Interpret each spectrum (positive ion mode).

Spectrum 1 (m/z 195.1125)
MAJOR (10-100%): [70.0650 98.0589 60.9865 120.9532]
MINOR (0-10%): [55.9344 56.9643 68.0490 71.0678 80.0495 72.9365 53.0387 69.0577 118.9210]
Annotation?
The ion is C10H15N2O2+. Retention 115 s.
Assigned peaks: 98.0589 C5H8NO+ loss of C5H7NO; 70.0650 C4H8N+; 68.0490 C4H6N+

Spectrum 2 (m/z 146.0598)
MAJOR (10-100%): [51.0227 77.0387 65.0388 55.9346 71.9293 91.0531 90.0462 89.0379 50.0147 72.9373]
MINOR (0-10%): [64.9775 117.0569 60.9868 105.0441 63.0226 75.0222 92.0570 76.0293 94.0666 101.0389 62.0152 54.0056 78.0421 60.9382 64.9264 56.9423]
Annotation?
The ion is C9H8NO+. Retention 128 s.
Assigned peaks: 101.0389 C8H5+ loss of CH3NO; 91.0531 C7H7+ loss of C2HNO; 90.0462 C7H6+•; 89.0379 C7H5+ loss of C2H3NO; 77.0387 C6H5+ loss of C3H3NO; 65.0388 C5H5+ loss of C4H3NO; 63.0226 C5H3+ loss of C4H5NO; 51.0227 C4H3+ loss of C5H5NO; 50.0147 C4H2+•

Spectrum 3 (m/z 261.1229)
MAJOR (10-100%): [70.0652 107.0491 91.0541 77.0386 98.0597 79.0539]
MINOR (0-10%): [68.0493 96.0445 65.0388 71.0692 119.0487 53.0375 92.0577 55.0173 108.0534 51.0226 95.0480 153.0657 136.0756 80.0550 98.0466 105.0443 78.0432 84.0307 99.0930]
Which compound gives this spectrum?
[M+H]+ of C14H16N2O3: cyclo(tyrosyl-prolyl), O=C1NC(Cc2ccc(O)cc2)C(=O)N2CCCC12, or an isomer much like it. Class: Carboxylic acids and derivatives. Retention 147 s.
Ranked candidates for C14H16N2O3 [M+H]+: cyclo(tyrosyl-prolyl), O=C1NC(Cc2ccc(O)cc2)C(=O)N2CCCC12: 92%; not listed: 8%
Assigned peaks: 119.0487 C8H7O+; 107.0491 C7H7O+; 98.0597 C5H8NO+; 96.0445 C5H6NO+; 91.0541 C7H7+; 79.0539 C6H7+; 77.0386 C6H5+; 70.0652 C4H8N+; 68.0493 C4H6N+; 65.0388 C5H5+; 55.0173 C3H3O+

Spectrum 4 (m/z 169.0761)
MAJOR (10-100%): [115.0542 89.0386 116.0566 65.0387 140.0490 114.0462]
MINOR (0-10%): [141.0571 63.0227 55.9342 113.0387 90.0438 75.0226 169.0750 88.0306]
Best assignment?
Formula C11H8N2, ion [M+H]+. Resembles Norharman (c1ccc2c(c1)[nH]c1cnccc12) but not peak for peak; possibly an isomer. Retention 183 s.
Assigned peaks: 169.0750 C11H9N2+ precursor; 140.0490 C10H6N+ loss of CH3N; 115.0542 C9H7+ loss of C2H2N2; 114.0462 C9H6+•; 89.0386 C7H5+ loss of C4H4N2; 63.0227 C5H3+

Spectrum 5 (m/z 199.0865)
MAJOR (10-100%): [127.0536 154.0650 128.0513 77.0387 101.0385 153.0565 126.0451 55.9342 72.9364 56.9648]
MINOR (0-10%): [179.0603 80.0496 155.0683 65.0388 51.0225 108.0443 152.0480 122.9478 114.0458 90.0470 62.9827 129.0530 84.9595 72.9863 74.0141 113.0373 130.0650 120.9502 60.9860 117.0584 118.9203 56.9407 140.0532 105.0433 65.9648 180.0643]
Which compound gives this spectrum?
C12H11N2O+; most likely C12H10N2O as [M+H]+. No structure assigned. Retention 184 s.
Assigned peaks: 154.0650 C11H8N+ loss of CH3NO; 153.0565 C11H7N+•; 130.0650 C9H8N+ loss of C3H3NO; 127.0536 C10H7+ loss of C2H4N2O; 108.0443 C6H6NO+ loss of C6H5N; 101.0385 C8H5+ loss of C4H6N2O; 80.0496 C5H6N+; 77.0387 C6H5+; 65.0388 C5H5+; 51.0225 C4H3+

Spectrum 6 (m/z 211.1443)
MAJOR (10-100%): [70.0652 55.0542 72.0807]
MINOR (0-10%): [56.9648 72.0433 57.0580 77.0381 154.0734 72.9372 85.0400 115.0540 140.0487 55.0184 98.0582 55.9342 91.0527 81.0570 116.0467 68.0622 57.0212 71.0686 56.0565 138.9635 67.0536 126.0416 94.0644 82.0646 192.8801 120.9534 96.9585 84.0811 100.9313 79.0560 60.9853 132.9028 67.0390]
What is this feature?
C11H19N2O2+; most likely C11H18N2O2 as [M+H]+. No structure assigned. Retention 218 s.
Ranked candidates for C11H18N2O2 [M+H]+: Cyclo(proline-leucine), CC(C)CC1NC(=O)C2CCCN2C1=O: 18%; 3-(2-methylpropylidene)-6-propan-2-ylpiperazine-2,5-dione, CC(C)C=C1NC(=O)C(C(C)C)NC1=O: 7%; CC(C)C1NC(=O)C2C(C)CCN2C1=O (in silico): 3%; not listed: 72%
Assigned peaks: 115.0540 C9H7+ loss of C2H12N2O2; 85.0400 C3H5N2O+; 77.0381 C6H5+; 72.0807 C4H10N+; 72.0433 C3H6NO+; 70.0652 C4H8N+; 55.0542 C4H7+; 55.0184 C3H3O+

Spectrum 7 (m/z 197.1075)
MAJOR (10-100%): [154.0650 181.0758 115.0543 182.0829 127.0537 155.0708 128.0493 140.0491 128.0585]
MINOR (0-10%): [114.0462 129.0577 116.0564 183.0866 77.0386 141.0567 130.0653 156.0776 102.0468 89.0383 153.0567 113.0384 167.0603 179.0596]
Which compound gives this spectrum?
C13H13N2+; most likely C13H12N2 as [M+H]+. No structure assigned. Retention 229 s.
Ranked candidates for C13H12N2 [M+H]+: Ethylbeta-carboline, CCc1nccc2c1[nH]c1ccccc12: 44%; not listed: 56%
Assigned peaks: 182.0829 C12H10N2+•; 181.0758 C12H9N2+ loss of CH4; 154.0650 C11H8N+ loss of C2H5N; 140.0491 C10H6N+ loss of C3H7N; 128.0493 C9H6N+ loss of C4H7N; 127.0537 C10H7+ loss of C3H6N2; 115.0543 C9H7+ loss of C4H6N2; 77.0386 C6H5+

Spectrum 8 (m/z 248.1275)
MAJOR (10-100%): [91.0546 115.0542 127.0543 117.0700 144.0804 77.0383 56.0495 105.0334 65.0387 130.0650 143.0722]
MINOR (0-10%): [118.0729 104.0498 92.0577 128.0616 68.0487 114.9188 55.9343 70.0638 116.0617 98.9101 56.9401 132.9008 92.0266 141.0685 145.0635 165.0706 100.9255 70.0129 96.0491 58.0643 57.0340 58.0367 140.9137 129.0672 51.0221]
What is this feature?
C14H18NO3+; most likely C14H17NO3 as [M+H]+. No structure assigned. Retention 335 s.
Assigned peaks: 144.0804 C10H10N+; 143.0722 C10H9N+•; 130.0650 C9H8N+; 127.0543 C10H7+; 117.0700 C9H9+; 115.0542 C9H7+; 105.0334 C7H5O+; 104.0498 C7H6N+; 91.0546 C7H7+; 77.0383 C6H5+; 68.0487 C4H6N+; 65.0387 C5H5+; 56.0495 C3H6N+

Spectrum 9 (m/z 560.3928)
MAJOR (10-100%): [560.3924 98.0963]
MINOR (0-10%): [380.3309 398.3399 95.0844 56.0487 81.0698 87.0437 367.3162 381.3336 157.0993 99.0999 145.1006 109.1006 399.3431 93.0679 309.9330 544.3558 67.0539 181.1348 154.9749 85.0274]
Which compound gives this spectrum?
Best ion formula, uncertain: C33H54NO6+. Retention 338 s.
Assigned peaks: 560.3924 C33H54NO6+ precursor; 398.3399 C27H44NO+; 380.3309 C27H42N+; 98.0963 C6H12N+; 95.0844 C7H11+; 81.0698 C6H9+; 56.0487 C3H6N+

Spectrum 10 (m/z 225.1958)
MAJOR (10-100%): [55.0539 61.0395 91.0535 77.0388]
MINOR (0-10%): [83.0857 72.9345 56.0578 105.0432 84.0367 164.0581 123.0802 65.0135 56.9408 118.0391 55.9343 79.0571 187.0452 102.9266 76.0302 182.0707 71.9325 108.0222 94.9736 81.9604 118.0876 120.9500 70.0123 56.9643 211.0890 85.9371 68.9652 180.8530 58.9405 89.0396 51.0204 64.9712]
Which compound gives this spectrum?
C13H25N2O+; most likely C13H24N2O as [M+H]+. No structure assigned. Retention 463 s.
Ranked candidates for C13H24N2O [M+H]+: Dicyclohexylurea, O=C(NC1CCCCC1)NC1CCCCC1: 30%; not listed: 70%
Assigned peaks: 123.0802 C8H11O+; 91.0535 C7H7+; 83.0857 C6H11+; 77.0388 C6H5+; 65.0135 C3HN2+; 55.0539 C4H7+

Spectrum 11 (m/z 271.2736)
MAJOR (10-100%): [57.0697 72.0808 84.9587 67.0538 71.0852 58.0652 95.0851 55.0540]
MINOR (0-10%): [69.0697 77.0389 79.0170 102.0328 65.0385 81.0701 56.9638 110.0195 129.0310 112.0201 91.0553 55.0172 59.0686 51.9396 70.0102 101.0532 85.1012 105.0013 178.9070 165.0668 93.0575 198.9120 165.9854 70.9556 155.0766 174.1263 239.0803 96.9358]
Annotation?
C16H35N2O+; most likely C16H34N2O as [M+H]+. No structure assigned. Retention 466 s.
Assigned peaks: 95.0851 C7H11+; 81.0701 C6H9+; 77.0389 C6H5+; 72.0808 C4H10N+; 71.0852 C5H11+; 69.0697 C5H9+; 67.0538 C5H7+; 65.0385 C5H5+; 58.0652 C3H8N+; 57.0697 C4H9+; 55.0540 C4H7+; 55.0172 C3H3O+

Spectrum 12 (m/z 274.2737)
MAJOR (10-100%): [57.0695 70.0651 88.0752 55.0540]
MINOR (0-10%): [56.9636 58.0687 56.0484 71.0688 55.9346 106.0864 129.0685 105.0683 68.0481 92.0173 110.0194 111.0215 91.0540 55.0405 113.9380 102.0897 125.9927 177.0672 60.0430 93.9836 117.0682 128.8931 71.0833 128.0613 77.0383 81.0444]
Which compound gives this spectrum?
The ion is C16H36NO2+. Retention 472 s.
Assigned peaks: 57.0695 C4H9+; 55.0540 C4H7+

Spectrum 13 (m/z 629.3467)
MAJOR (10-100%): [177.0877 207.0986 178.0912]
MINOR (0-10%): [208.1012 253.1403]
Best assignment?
Not annotated. Retention 538 s.

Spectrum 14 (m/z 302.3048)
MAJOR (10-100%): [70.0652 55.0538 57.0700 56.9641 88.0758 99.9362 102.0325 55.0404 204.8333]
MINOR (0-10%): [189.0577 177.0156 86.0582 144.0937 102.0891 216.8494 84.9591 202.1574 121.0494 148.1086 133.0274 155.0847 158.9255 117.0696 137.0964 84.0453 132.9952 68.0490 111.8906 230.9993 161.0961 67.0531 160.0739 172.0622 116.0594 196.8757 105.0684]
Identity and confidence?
The ion is C18H40NO2+. Retention 552 s.
Ranked candidates for C18H39NO2 [M+H]+: 2,2'-(Tetradecylimino)diethanol, CCCCCCCCCCCCCCN(CCO)CCO: 14%; not listed: 86%
Assigned peaks: 88.0758 C4H10NO+; 70.0652 C4H8N+; 68.0490 C4H6N+; 57.0700 C4H9+; 55.0538 C4H7+

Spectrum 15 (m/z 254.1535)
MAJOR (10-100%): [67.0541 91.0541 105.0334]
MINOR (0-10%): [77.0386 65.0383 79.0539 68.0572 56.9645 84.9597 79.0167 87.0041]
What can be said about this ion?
The ion is C17H20NO+. Retention 565 s.
Assigned peaks: 105.0334 C7H5O+; 91.0541 C7H7+; 79.0539 C6H7+; 77.0386 C6H5+; 67.0541 C5H7+; 65.0383 C5H5+

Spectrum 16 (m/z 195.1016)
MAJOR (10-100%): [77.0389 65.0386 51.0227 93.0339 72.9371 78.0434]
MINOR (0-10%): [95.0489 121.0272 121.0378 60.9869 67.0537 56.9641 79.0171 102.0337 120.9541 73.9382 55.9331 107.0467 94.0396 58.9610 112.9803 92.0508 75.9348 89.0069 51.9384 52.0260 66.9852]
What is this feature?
C11H15O3+; most likely C11H14O3 as [M+H]+. No structure assigned. Class: Benzene and substituted derivatives. Retention 577 s.
Ranked candidates for C11H14O3 [M+H]+: Butyl paraben, CCCCOC(=O)c1ccc(O)cc1: 35%; Ethyl 4-ethoxybenzoate, CCOC(=O)c1ccc(OCC)cc1: 18%; 4-Butoxybenzoic acid, CCCCOc1ccc(C(=O)O)cc1: 9%; not listed: 38%
Assigned peaks: 95.0489 C6H7O+; 93.0339 C6H5O+; 79.0171 C5H3O+; 77.0389 C6H5+; 67.0537 C5H7+; 65.0386 C5H5+; 51.0227 C4H3+

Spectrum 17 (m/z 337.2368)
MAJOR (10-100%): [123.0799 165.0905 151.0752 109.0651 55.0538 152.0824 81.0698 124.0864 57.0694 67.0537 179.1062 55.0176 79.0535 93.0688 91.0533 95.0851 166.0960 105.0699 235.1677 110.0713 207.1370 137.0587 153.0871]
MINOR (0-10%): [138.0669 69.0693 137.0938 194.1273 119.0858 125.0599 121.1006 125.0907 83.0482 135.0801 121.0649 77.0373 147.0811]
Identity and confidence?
C20H33O4+; most likely C20H32O4 as [M+H]+. No structure assigned. Retention 606 s.
Assigned peaks: 207.1370 C13H19O2+; 179.1062 C11H15O2+; 165.0905 C10H13O2+; 152.0824 C9H12O2+•; 151.0752 C9H11O2+; 147.0811 C10H11O+; 137.0587 C8H9O2+; 135.0801 C9H11O+; 125.0599 C7H9O2+; 123.0799 C8H11O+; 121.1006 C9H13+; 121.0649 C8H9O+; 119.0858 C9H11+; 109.0651 C7H9O+; 105.0699 C8H9+; 95.0851 C7H11+; 93.0688 C7H9+; 91.0533 C7H7+; 83.0482 C5H7O+; 81.0698 C6H9+; 79.0535 C6H7+; 69.0693 C5H9+; 67.0537 C5H7+; 57.0694 C4H9+; 55.0538 C4H7+; 55.0176 C3H3O+

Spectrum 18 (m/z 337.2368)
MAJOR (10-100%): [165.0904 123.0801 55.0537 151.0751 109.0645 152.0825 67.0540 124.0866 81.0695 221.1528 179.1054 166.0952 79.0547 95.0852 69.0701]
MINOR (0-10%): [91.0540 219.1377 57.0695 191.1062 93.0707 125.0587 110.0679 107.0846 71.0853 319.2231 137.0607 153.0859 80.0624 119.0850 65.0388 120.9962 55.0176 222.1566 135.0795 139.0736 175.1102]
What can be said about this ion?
The ion is C20H33O4+. Retention 632 s.
Assigned peaks: 221.1528 C14H21O2+; 219.1377 C14H19O2+; 191.1062 C12H15O2+; 179.1054 C11H15O2+; 165.0904 C10H13O2+; 152.0825 C9H12O2+•; 151.0751 C9H11O2+; 135.0795 C9H11O+; 125.0587 C7H9O2+; 123.0801 C8H11O+; 119.0850 C9H11+; 109.0645 C7H9O+; 107.0846 C8H11+; 95.0852 C7H11+; 93.0707 C7H9+; 91.0540 C7H7+; 81.0695 C6H9+; 79.0547 C6H7+; 71.0853 C5H11+; 69.0701 C5H9+; 67.0540 C5H7+; 65.0388 C5H5+; 57.0695 C4H9+; 55.0537 C4H7+; 55.0176 C3H3O+

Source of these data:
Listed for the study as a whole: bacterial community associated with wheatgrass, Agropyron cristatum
Mass spectrometer: Agilent iFunnel 6550 Q-ToF LC/MS System
Study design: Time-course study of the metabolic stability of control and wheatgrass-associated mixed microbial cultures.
Material: mixed microbial culture
Data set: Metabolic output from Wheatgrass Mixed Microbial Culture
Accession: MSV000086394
